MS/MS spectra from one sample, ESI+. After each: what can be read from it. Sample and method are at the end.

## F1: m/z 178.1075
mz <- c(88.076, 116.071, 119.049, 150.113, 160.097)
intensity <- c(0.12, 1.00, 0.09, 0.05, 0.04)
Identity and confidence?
Ion C7H16NO4+, likely [M+H]+ of C7H15NO4; structure open. Estimated probability 0.99. RT = 2.1 min.
Peaks:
- 88.076: C4H10NO+ loss of C3H6O3
- 116.071: C5H10NO2+ loss of C2H6O2
- 150.113: C6H16NO3+ loss of CO
- 160.097: C7H14NO3+ loss of H2O
Ranked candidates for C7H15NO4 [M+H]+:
- O=CN(CCO)CCOCCO (in silico): 0.20
- 2-[bis(2-hydroxyethyl)amino]ethyl formate, O=COCCN(CCO)CCO: 0.03
- none of these: 0.77

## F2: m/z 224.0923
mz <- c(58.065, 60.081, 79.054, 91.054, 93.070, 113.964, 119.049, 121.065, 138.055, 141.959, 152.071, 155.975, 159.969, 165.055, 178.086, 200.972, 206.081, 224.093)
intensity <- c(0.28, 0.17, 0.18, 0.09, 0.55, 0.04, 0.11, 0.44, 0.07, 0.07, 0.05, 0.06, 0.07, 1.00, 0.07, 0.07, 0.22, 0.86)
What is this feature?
Ion C11H14NO4+, likely [M+H]+ of C11H13NO4; structure open. Estimated probability 0.78. RT = 2.1 min.
Peaks:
- 58.065: C3H8N+ loss of C8H6O4
- 60.081: C3H10N+ loss of C8H4O4
- 79.054: C6H7+ loss of C5H7NO4
- 91.054: C7H7+ loss of C4H7NO4
- 93.070: C7H9+ loss of C4H5NO4
- 119.049: C8H7O+ loss of C3H7NO3
- 121.065: C8H9O+ loss of C3H5NO3
- 138.055: C7H8NO2+ loss of C4H6O2
- 152.071: C8H10NO2+ loss of C3H4O2
- 165.055: C9H9O3+ loss of C2H5NO
- 178.086: C10H12NO2+ loss of CH2O2
- 206.081: C11H12NO3+ loss of H2O
- 224.093: C11H14NO4+ precursor

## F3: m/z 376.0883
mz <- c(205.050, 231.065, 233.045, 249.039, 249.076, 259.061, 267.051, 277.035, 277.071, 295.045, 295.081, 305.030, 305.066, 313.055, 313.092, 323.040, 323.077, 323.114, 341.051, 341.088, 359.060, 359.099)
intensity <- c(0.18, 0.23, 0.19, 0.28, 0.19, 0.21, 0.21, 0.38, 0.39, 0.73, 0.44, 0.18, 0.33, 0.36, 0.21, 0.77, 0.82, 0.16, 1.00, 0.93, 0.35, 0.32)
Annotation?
Ion C14H18NO11+, likely [M+NH4]+ of C14H14O11; structure open. Estimated probability 0.99. RT = 2.3 min.
Peaks:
- 205.050: C11H9O4+ loss of C3H9NO7
- 231.065: C13H11O4+ loss of CH7NO7
- 233.045: C12H9O5+ loss of C2H9NO6
- 249.039: C12H9O6+ loss of C2H9NO5
- 249.076: C13H13O5+ loss of CH5NO6
- 267.051: C12H11O7+ loss of C2H7NO4
- 277.035: C13H9O7+ loss of CH9NO4
- 295.045: C13H11O8+ loss of CH7NO3
- 305.030: C14H9O8+ loss of H9NO3
- 313.055: C13H13O9+ loss of CH5NO2
- 323.040: C14H11O9+ loss of 2 H2O + NH3
- 341.051: C14H13O10+ loss of H2O + NH3
- 359.060: C14H15O11+ loss of NH3

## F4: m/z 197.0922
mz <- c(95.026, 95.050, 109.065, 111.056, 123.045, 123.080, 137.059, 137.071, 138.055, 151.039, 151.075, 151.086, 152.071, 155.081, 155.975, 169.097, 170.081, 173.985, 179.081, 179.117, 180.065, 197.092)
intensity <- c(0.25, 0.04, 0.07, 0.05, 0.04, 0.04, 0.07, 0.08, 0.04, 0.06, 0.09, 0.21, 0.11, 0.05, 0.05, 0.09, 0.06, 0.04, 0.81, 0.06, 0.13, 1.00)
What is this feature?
Composition C9H13N2O3+; not identified further. Estimated probability 0.99. RT = 2.4 min.
Peaks:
- 95.050: C6H7O+ loss of C3H6N2O2
- 109.065: C7H9O+ loss of C2H4N2O2
- 111.056: C5H7N2O+ loss of C4H6O2
- 123.045: C7H7O2+ loss of C2H6N2O
- 123.080: C8H11O+ loss of CH2N2O2
- 137.059: C8H9O2+ loss of CH4N2O
- 137.071: C7H9N2O+ loss of C2H4O2
- 138.055: C7H8NO2+ loss of C2H5NO
- 151.039: C8H7O3+ loss of CH6N2
- 151.086: C8H11N2O+ loss of CH2O2
- 152.071: C8H10NO2+ loss of CH3NO
- 155.081: C7H11N2O2+ loss of C2H2O
- 169.097: C8H13N2O2+ loss of CO
- 170.081: C8H12NO3+ loss of HCN
- 179.081: C9H11N2O2+ loss of H2O
- 180.065: C9H10NO3+ loss of NH3
- 197.092: C9H13N2O3+ precursor

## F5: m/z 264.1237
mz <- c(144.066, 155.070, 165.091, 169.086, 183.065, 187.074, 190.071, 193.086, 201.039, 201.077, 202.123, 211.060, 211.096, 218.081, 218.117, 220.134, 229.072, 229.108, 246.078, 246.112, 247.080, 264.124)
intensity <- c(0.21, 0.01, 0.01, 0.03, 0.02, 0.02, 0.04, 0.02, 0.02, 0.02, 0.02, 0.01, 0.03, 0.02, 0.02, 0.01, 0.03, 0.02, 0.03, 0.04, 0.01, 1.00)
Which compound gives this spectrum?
Ion C14H18NO4+, likely [M+H]+ of C14H17NO4; structure open. Estimated probability 0.78. RT = 2.3 min.
Peaks:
- 144.066: C6H10NO3+ loss of C8H8O
- 155.070: C8H11O3+ loss of C6H7NO
- 165.091: C10H13O2+ loss of C4H5NO2
- 169.086: C9H13O3+ loss of C5H5NO
- 183.065: C9H11O4+ loss of C5H7N
- 187.074: C12H11O2+ loss of C2H7NO2
- 193.086: C11H13O3+ loss of C3H5NO
- 202.123: C13H16NO+ loss of CH2O3
- 211.096: C11H15O4+ loss of C3H3N
- 218.081: C12H12NO3+ loss of C2H6O
- 218.117: C13H16NO2+ loss of CH2O2
- 220.134: C13H18NO2+ loss of CO2
- 246.112: C14H16NO3+ loss of H2O
- 264.124: C14H18NO4+ precursor

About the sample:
Study organism: Cyanobacteria
Acquired on: Q Exactive
Preparation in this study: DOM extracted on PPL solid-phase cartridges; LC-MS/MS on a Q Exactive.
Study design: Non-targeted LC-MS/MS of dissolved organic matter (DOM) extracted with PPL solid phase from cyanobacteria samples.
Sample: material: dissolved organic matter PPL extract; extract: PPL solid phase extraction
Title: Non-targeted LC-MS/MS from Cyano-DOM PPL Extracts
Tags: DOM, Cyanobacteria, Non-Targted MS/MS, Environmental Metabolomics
